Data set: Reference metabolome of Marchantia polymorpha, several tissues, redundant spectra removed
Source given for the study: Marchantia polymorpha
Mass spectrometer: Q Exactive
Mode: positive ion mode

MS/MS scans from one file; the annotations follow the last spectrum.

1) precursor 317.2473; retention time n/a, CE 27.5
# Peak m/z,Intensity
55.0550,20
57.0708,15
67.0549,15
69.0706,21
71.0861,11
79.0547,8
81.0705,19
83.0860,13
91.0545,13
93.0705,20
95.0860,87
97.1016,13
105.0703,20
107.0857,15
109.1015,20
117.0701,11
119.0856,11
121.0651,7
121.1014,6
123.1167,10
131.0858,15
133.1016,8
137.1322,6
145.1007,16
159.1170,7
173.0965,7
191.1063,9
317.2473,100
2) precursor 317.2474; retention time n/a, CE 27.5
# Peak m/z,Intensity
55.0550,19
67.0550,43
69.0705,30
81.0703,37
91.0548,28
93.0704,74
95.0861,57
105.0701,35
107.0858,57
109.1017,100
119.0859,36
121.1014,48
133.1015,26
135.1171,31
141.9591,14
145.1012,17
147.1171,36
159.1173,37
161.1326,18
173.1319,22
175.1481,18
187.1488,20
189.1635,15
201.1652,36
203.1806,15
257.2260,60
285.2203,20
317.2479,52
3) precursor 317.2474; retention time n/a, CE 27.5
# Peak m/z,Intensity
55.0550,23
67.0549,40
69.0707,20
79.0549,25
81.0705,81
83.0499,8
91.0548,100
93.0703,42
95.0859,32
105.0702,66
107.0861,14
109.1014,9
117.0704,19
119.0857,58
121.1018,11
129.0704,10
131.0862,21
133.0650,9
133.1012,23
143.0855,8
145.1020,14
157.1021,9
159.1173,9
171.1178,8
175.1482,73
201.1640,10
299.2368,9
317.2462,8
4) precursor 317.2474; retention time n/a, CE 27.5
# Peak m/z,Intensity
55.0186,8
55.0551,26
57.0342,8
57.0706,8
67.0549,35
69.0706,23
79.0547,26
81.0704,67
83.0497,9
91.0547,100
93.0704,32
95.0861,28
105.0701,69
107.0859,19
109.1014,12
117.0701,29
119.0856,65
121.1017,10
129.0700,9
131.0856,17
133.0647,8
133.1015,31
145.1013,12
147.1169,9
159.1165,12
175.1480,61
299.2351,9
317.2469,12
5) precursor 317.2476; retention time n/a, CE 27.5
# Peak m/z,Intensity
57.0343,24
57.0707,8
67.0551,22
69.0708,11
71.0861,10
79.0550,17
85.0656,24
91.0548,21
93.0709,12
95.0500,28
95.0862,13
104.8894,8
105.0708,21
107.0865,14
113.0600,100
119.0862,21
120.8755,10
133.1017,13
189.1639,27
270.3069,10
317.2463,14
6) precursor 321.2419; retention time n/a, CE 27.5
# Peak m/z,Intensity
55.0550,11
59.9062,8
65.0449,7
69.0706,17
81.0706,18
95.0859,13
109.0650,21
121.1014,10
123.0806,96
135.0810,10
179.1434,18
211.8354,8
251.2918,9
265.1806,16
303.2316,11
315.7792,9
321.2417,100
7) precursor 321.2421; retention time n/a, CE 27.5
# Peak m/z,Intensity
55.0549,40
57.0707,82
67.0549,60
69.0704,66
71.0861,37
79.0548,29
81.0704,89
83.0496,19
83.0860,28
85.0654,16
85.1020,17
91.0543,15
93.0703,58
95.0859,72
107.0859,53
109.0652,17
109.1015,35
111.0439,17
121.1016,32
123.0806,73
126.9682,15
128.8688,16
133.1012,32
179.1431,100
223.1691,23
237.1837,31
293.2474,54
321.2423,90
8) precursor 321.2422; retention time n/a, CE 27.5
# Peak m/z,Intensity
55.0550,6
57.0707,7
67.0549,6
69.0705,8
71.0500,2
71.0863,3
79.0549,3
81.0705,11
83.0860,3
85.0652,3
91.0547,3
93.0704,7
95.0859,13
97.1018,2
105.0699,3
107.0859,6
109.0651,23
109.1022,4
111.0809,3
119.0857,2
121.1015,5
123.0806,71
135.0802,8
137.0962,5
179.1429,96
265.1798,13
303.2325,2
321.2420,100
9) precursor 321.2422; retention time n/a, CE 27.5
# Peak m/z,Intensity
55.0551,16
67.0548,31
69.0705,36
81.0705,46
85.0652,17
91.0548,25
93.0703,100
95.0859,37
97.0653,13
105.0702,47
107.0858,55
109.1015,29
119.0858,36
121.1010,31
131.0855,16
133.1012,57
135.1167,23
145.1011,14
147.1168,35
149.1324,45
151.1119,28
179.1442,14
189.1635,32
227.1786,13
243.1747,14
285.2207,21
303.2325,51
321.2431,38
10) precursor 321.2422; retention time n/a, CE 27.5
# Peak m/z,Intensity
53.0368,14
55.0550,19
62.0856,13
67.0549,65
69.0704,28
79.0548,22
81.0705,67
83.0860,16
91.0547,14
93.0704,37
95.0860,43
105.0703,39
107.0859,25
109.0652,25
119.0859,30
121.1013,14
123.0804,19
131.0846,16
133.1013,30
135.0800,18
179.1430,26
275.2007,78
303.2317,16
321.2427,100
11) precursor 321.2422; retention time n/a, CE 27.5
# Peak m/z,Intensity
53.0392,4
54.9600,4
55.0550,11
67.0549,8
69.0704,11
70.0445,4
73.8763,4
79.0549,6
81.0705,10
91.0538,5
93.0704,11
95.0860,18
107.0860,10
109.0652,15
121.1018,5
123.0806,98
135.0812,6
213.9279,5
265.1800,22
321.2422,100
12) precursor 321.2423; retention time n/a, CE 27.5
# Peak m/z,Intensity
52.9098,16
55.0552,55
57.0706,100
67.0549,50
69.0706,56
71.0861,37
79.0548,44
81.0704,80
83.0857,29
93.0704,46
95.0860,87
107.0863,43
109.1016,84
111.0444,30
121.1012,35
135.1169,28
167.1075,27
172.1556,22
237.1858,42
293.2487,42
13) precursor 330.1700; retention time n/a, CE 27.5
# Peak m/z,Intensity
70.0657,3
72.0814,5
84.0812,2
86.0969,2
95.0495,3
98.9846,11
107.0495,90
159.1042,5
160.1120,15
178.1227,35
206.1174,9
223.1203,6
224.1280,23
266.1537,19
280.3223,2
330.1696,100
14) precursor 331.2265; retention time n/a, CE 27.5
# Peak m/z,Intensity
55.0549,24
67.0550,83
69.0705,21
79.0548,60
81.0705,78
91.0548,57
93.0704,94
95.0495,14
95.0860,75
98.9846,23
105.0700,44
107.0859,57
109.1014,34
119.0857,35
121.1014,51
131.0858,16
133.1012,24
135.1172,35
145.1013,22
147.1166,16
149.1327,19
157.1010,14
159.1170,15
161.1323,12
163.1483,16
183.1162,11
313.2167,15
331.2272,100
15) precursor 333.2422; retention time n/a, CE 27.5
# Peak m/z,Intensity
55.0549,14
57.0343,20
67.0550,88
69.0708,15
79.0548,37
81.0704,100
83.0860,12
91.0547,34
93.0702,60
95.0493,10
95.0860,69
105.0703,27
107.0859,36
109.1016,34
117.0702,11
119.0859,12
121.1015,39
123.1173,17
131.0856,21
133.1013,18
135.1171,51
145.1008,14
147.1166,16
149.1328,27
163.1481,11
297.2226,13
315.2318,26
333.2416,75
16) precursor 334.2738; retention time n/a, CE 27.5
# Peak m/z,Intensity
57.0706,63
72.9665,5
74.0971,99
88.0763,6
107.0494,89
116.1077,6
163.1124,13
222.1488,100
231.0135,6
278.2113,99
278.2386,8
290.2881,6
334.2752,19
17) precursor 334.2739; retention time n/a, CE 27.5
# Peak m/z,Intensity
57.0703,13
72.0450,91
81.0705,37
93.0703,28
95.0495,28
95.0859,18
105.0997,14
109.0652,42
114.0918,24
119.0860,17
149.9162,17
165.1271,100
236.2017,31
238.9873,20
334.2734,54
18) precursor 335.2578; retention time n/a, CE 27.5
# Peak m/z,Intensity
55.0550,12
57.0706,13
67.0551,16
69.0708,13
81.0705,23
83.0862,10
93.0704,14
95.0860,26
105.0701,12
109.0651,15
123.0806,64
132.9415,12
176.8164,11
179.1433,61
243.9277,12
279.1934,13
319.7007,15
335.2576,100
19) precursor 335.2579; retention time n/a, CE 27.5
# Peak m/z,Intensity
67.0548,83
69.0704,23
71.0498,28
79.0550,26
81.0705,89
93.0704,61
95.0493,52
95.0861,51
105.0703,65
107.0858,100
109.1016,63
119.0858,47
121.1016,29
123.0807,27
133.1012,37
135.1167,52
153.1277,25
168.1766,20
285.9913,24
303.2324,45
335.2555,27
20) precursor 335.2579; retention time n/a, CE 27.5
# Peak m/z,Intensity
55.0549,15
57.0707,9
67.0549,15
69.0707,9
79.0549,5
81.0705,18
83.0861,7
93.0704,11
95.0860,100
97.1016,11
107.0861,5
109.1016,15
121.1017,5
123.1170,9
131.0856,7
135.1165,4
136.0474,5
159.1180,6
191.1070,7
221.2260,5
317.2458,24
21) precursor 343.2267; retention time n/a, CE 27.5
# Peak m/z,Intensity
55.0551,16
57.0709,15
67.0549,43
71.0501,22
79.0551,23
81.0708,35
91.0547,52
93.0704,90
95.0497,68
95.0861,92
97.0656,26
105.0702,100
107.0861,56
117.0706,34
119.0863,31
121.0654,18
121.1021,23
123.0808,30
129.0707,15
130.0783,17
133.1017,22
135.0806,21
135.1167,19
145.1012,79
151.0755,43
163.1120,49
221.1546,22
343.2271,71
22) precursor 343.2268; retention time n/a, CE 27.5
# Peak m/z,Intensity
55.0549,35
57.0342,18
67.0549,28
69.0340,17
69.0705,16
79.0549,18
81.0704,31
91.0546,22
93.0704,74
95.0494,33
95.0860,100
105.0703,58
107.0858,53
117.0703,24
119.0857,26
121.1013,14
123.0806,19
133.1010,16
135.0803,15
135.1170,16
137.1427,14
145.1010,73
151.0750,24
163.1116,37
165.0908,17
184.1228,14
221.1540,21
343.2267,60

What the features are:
1 (317.2473): Ion formula C21H33O2+; adduct and structure open.
Fragment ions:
  55.0550 C4H7+
  57.0708 C4H9+
  67.0549 C5H7+
  69.0706 C5H9+
  71.0861 C5H11+
  79.0547 C6H7+
  81.0705 C6H9+
  83.0860 C6H11+
  91.0545 C7H7+
  93.0705 C7H9+
  95.0860 C7H11+
  97.1016 C7H13+
  105.0703 C8H9+
  107.0857 C8H11+
  109.1015 C8H13+
  117.0701 C9H9+
  119.0856 C9H11+
  121.0651 C8H9O+
  121.1014 C9H13+
  123.1167 C9H15+
  131.0858 C10H11+
  133.1016 C10H13+
  137.1322 C10H17+
  145.1007 C11H13+
  159.1170 C12H15+
  173.0965 C12H13O+
  191.1063 C12H15O2+
  317.2473 precursor
Chance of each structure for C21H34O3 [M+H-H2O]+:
  CC(C)C(C)CCC(C)C1CCC2C3=CC(=O)OC3(O)CCC21C: 0.13
  none of these: 0.87
2 (317.2474): Ion formula C21H33O2+; adduct and structure open.
Fragment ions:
  55.0550 C4H7+
  67.0550 C5H7+
  69.0705 C5H9+
  81.0703 C6H9+
  91.0548 C7H7+
  93.0704 C7H9+
  95.0861 C7H11+
  105.0701 C8H9+
  107.0858 C8H11+
  109.1017 C8H13+
  119.0859 C9H11+
  121.1014 C9H13+
  133.1015 C10H13+
  135.1171 C10H15+
  145.1012 C11H13+
  147.1171 C11H15+
  159.1173 C12H15+
  161.1326 C12H17+
  175.1481 C13H19+
  187.1488 C14H19+
  189.1635 C14H21+
  201.1652 C15H21+
  203.1806 C15H23+
  317.2479 precursor
3 (317.2474): Ion formula C21H33O2+; adduct and structure open.
Fragment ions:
  55.0550 C4H7+
  67.0549 C5H7+
  69.0707 C5H9+
  79.0549 C6H7+
  81.0705 C6H9+
  83.0499 C5H7O+
  91.0548 C7H7+
  93.0703 C7H9+
  95.0859 C7H11+
  105.0702 C8H9+
  107.0861 C8H11+
  109.1014 C8H13+
  117.0704 C9H9+
  119.0857 C9H11+
  121.1018 C9H13+
  129.0704 C10H9+
  131.0862 C10H11+
  133.0650 C9H9O+
  133.1012 C10H13+
  143.0855 C11H11+
  145.1020 C11H13+
  157.1021 C12H13+
  159.1173 C12H15+
  171.1178 C13H15+
  175.1482 C13H19+
  201.1640 C15H21+
  299.2368 C21H31O+ (H2O lost)
  317.2462 precursor
4 (317.2474): Ion formula C21H33O2+; adduct and structure open.
Fragment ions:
  55.0186 C3H3O+
  55.0551 C4H7+
  57.0342 C3H5O+
  57.0706 C4H9+
  67.0549 C5H7+
  69.0706 C5H9+
  79.0547 C6H7+
  81.0704 C6H9+
  83.0497 C5H7O+
  91.0547 C7H7+
  93.0704 C7H9+
  95.0861 C7H11+
  105.0701 C8H9+
  107.0859 C8H11+
  109.1014 C8H13+
  117.0701 C9H9+
  119.0856 C9H11+
  121.1017 C9H13+
  129.0700 C10H9+
  131.0856 C10H11+
  133.0647 C9H9O+
  133.1015 C10H13+
  145.1013 C11H13+
  147.1169 C11H15+
  159.1165 C12H15+
  175.1480 C13H19+
  317.2469 precursor
5 (317.2476): Ion formula C21H33O2+; adduct and structure open.
Fragment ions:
  57.0343 C3H5O+
  57.0707 C4H9+
  67.0551 C5H7+
  69.0708 C5H9+
  71.0861 C5H11+
  79.0550 C6H7+
  85.0656 C5H9O+
  91.0548 C7H7+
  93.0709 C7H9+
  95.0500 C6H7O+
  95.0862 C7H11+
  105.0708 C8H9+
  107.0865 C8H11+
  113.0600 C6H9O2+
  119.0862 C9H11+
  133.1017 C10H13+
  189.1639 C14H21+
  317.2463 precursor
6 (321.2419): Ion formula C20H33O3+; adduct and structure open.
Fragment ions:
  55.0550 C4H7+
  69.0706 C5H9+
  81.0706 C6H9+
  95.0859 C7H11+
  109.0650 C7H9O+
  121.1014 C9H13+
  123.0806 C8H11O+
  135.0810 C9H11O+
  179.1434 C12H19O+
  265.1806 C16H25O3+ (C4H8 lost)
  321.2417 precursor
7 (321.2421): Ion formula C20H33O3+; adduct and structure open.
Fragment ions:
  55.0549 C4H7+
  57.0707 C4H9+
  67.0549 C5H7+
  69.0704 C5H9+
  71.0861 C5H11+
  79.0548 C6H7+
  81.0704 C6H9+
  83.0496 C5H7O+
  83.0860 C6H11+
  85.0654 C5H9O+
  85.1020 C6H13+
  91.0543 C7H7+
  93.0703 C7H9+
  95.0859 C7H11+
  107.0859 C8H11+
  109.0652 C7H9O+
  109.1015 C8H13+
  111.0439 C6H7O2+
  121.1016 C9H13+
  123.0806 C8H11O+
  133.1012 C10H13+
  179.1431 C12H19O+
  223.1691 C14H23O2+ (C6H10O lost)
  293.2474 C19H33O2+ (CO lost)
  321.2423 precursor
8 (321.2422): Ion formula C20H33O3+; adduct and structure open.
Fragment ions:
  55.0550 C4H7+
  57.0707 C4H9+
  67.0549 C5H7+
  69.0705 C5H9+
  81.0705 C6H9+
  93.0704 C7H9+
  95.0859 C7H11+
  107.0859 C8H11+
  109.0651 C7H9O+
  121.1015 C9H13+
  123.0806 C8H11O+
  135.0802 C9H11O+
  137.0962 C9H13O+
  179.1429 C12H19O+
  265.1798 C16H25O3+ (C4H8 lost)
  321.2420 precursor
9 (321.2422): C20H33O3+; most likely C20H32O3 as [M+H]+. No structure assigned.
Fragment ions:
  55.0551 C4H7+
  67.0548 C5H7+
  69.0705 C5H9+
  81.0705 C6H9+
  85.0652 C5H9O+
  91.0548 C7H7+
  93.0703 C7H9+
  95.0859 C7H11+
  97.0653 C6H9O+
  105.0702 C8H9+
  107.0858 C8H11+
  109.1015 C8H13+
  119.0858 C9H11+
  121.1010 C9H13+
  131.0855 C10H11+
  133.1012 C10H13+
  135.1167 C10H15+
  145.1011 C11H13+
  147.1168 C11H15+
  149.1324 C11H17+
  151.1119 C10H15O+
  179.1442 C12H19O+
  189.1635 C14H21+
  243.1747 C17H23O+ (C3H10O2 lost)
  303.2325 C20H31O2+ (H2O lost)
  321.2431 precursor
10 (321.2422): Ion formula C20H33O3+; adduct and structure open.
Fragment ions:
  55.0550 C4H7+
  67.0549 C5H7+
  69.0704 C5H9+
  79.0548 C6H7+
  81.0705 C6H9+
  83.0860 C6H11+
  91.0547 C7H7+
  93.0704 C7H9+
  95.0860 C7H11+
  105.0703 C8H9+
  107.0859 C8H11+
  109.0652 C7H9O+
  119.0859 C9H11+
  121.1013 C9H13+
  123.0804 C8H11O+
  133.1013 C10H13+
  135.0800 C9H11O+
  179.1430 C12H19O+
  275.2007 C18H27O2+ (C2H6O lost)
  321.2427 precursor
Chance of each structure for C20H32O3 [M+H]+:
  CC1=CC(=O)CC2C1(C)CCC(C)C2(C)CCC(C)CC(=O)O: 0.09
  12,15-Epoxy-13,14-dimethyloctadeca-12,14,16-trienoic acid, CC=Cc1oc(CCCCCCCCCCC(=O)O)c(C)c1C: 0.05
  none of these: 0.86
11 (321.2422): Ion formula C20H33O3+; adduct and structure open.
Fragment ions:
  55.0550 C4H7+
  67.0549 C5H7+
  69.0704 C5H9+
  79.0549 C6H7+
  81.0705 C6H9+
  91.0538 C7H7+
  93.0704 C7H9+
  95.0860 C7H11+
  107.0860 C8H11+
  109.0652 C7H9O+
  121.1018 C9H13+
  123.0806 C8H11O+
  135.0812 C9H11O+
  265.1800 C16H25O3+ (C4H8 lost)
  321.2422 precursor
12 (321.2423): Ion formula C20H33O3+; adduct and structure open.
Fragment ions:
  55.0552 C4H7+
  57.0706 C4H9+
  67.0549 C5H7+
  69.0706 C5H9+
  71.0861 C5H11+
  79.0548 C6H7+
  81.0704 C6H9+
  83.0857 C6H11+
  93.0704 C7H9+
  95.0860 C7H11+
  107.0863 C8H11+
  109.1016 C8H13+
  111.0444 C6H7O2+
  121.1012 C9H13+
  135.1169 C10H15+
  167.1075 C10H15O2+
  237.1858 C15H25O2+ (C5H8O lost)
  293.2487 C19H33O2+ (CO lost)
13 (330.1700): Ion formula C19H24NO4+; adduct and structure open.
Fragment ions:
  72.0814 C4H10N+
  107.0495 C7H7O+
  160.1120 C11H14N+
  178.1227 C11H16NO+
  206.1174 C12H16NO2+
  224.1280 C12H18NO3+
  266.1537 C18H20NO+ (CH2O2 + H2O lost)
  330.1696 precursor
14 (331.2265): Ion formula C21H31O3+; adduct and structure open.
Fragment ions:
  55.0549 C4H7+
  67.0550 C5H7+
  69.0705 C5H9+
  79.0548 C6H7+
  81.0705 C6H9+
  91.0548 C7H7+
  93.0704 C7H9+
  95.0495 C6H7O+
  95.0860 C7H11+
  105.0700 C8H9+
  107.0859 C8H11+
  109.1014 C8H13+
  119.0857 C9H11+
  121.1014 C9H13+
  131.0858 C10H11+
  133.1012 C10H13+
  135.1172 C10H15+
  145.1013 C11H13+
  147.1166 C11H15+
  149.1327 C11H17+
  157.1010 C12H13+
  159.1170 C12H15+
  161.1323 C12H17+
  163.1483 C12H19+
  313.2167 C21H29O2+ (H2O lost)
  331.2272 precursor
15 (333.2422): Ion formula C21H33O3+; adduct and structure open.
Fragment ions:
  55.0549 C4H7+
  57.0343 C3H5O+
  67.0550 C5H7+
  69.0708 C5H9+
  79.0548 C6H7+
  81.0704 C6H9+
  83.0860 C6H11+
  91.0547 C7H7+
  93.0702 C7H9+
  95.0493 C6H7O+
  95.0860 C7H11+
  105.0703 C8H9+
  107.0859 C8H11+
  109.1016 C8H13+
  117.0702 C9H9+
  119.0859 C9H11+
  121.1015 C9H13+
  123.1173 C9H15+
  131.0856 C10H11+
  133.1013 C10H13+
  135.1171 C10H15+
  145.1008 C11H13+
  147.1166 C11H15+
  149.1328 C11H17+
  163.1481 C12H19+
  297.2226 C21H29O+ (2 H2O lost)
  315.2318 C21H31O2+ (H2O lost)
  333.2416 precursor
16 (334.2738): C21H36NO2+; most likely C21H35NO2 as [M+H]+. No structure assigned.
Fragment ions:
  57.0706 C4H9+
  74.0971 C4H12N+
  88.0763 C4H10NO+
  107.0494 C7H7O+
  116.1077 C6H14NO+
  163.1124 C11H15O+
  222.1488 C13H20NO2+
  278.2113 C17H28NO2+ (C4H8 lost)
  334.2752 precursor
Chance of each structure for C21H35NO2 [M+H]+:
  CCN(CC)C(=O)CCc1cc(C(C)(C)C)c(O)c(C(C)(C)C)c1 (in silico): 0.07
  N-butyl-3-(3,5-ditert-butyl-4-hydroxyphenyl)propanamide, CCCCNC(=O)CCc1cc(C(C)(C)C)c(O)c(C(C)(C)C)c1: 0.05
  none of these: 0.88
17 (334.2739): Ion formula C21H36NO2+; adduct and structure open.
Fragment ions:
  57.0703 C4H9+
  72.0450 C3H6NO+
  81.0705 C6H9+
  93.0703 C7H9+
  95.0495 C6H7O+
  95.0859 C7H11+
  109.0652 C7H9O+
  114.0918 C6H12NO+
  119.0860 C9H11+
  165.1271 C11H17O+
  236.2017 C15H26NO+ (C6H10O lost)
  334.2734 precursor
18 (335.2578): Ion formula C21H35O3+; adduct and structure open.
Fragment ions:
  55.0550 C4H7+
  57.0706 C4H9+
  67.0551 C5H7+
  69.0708 C5H9+
  81.0705 C6H9+
  83.0862 C6H11+
  93.0704 C7H9+
  95.0860 C7H11+
  105.0701 C8H9+
  109.0651 C7H9O+
  123.0806 C8H11O+
  179.1433 C12H19O+
  335.2576 precursor
19 (335.2579): Ion formula C21H35O3+; adduct and structure open.
Fragment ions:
  67.0548 C5H7+
  69.0704 C5H9+
  71.0498 C4H7O+
  79.0550 C6H7+
  81.0705 C6H9+
  93.0704 C7H9+
  95.0493 C6H7O+
  95.0861 C7H11+
  105.0703 C8H9+
  107.0858 C8H11+
  109.1016 C8H13+
  119.0858 C9H11+
  121.1016 C9H13+
  123.0807 C8H11O+
  133.1012 C10H13+
  135.1167 C10H15+
  153.1277 C10H17O+
  303.2324 C20H31O2+ (CH4O lost)
  335.2555 precursor
20 (335.2579): Ion formula C21H35O3+; adduct and structure open.
Fragment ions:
  55.0549 C4H7+
  57.0707 C4H9+
  67.0549 C5H7+
  69.0707 C5H9+
  79.0549 C6H7+
  81.0705 C6H9+
  83.0861 C6H11+
  93.0704 C7H9+
  95.0860 C7H11+
  97.1016 C7H13+
  107.0861 C8H11+
  109.1016 C8H13+
  121.1017 C9H13+
  123.1170 C9H15+
  131.0856 C10H11+
  135.1165 C10H15+
  159.1180 C12H15+
  191.1070 C12H15O2+
  221.2260 C16H29+
21 (343.2267): Ion formula C22H31O3+; adduct and structure open.
Fragment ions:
  55.0551 C4H7+
  57.0709 C4H9+
  67.0549 C5H7+
  71.0501 C4H7O+
  79.0551 C6H7+
  81.0708 C6H9+
  91.0547 C7H7+
  93.0704 C7H9+
  95.0497 C6H7O+
  95.0861 C7H11+
  97.0656 C6H9O+
  105.0702 C8H9+
  107.0861 C8H11+
  117.0706 C9H9+
  119.0863 C9H11+
  121.0654 C8H9O+
  121.1021 C9H13+
  123.0808 C8H11O+
  129.0707 C10H9+
  130.0783 C10H10+•
  133.1017 C10H13+
  135.0806 C9H11O+
  135.1167 C10H15+
  145.1012 C11H13+
  151.0755 C9H11O2+
  163.1120 C11H15O+
  221.1546 C14H21O2+
  343.2271 precursor
22 (343.2268): Ion formula C22H31O3+; adduct and structure open.
Fragment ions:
  55.0549 C4H7+
  57.0342 C3H5O+
  67.0549 C5H7+
  69.0340 C4H5O+
  69.0705 C5H9+
  79.0549 C6H7+
  81.0704 C6H9+
  91.0546 C7H7+
  93.0704 C7H9+
  95.0494 C6H7O+
  95.0860 C7H11+
  105.0703 C8H9+
  107.0858 C8H11+
  117.0703 C9H9+
  119.0857 C9H11+
  121.1013 C9H13+
  123.0806 C8H11O+
  133.1010 C10H13+
  135.0803 C9H11O+
  135.1170 C10H15+
  145.1010 C11H13+
  151.0750 C9H11O2+
  163.1116 C11H15O+
  165.0908 C10H13O2+
  221.1540 C14H21O2+
  343.2267 precursor
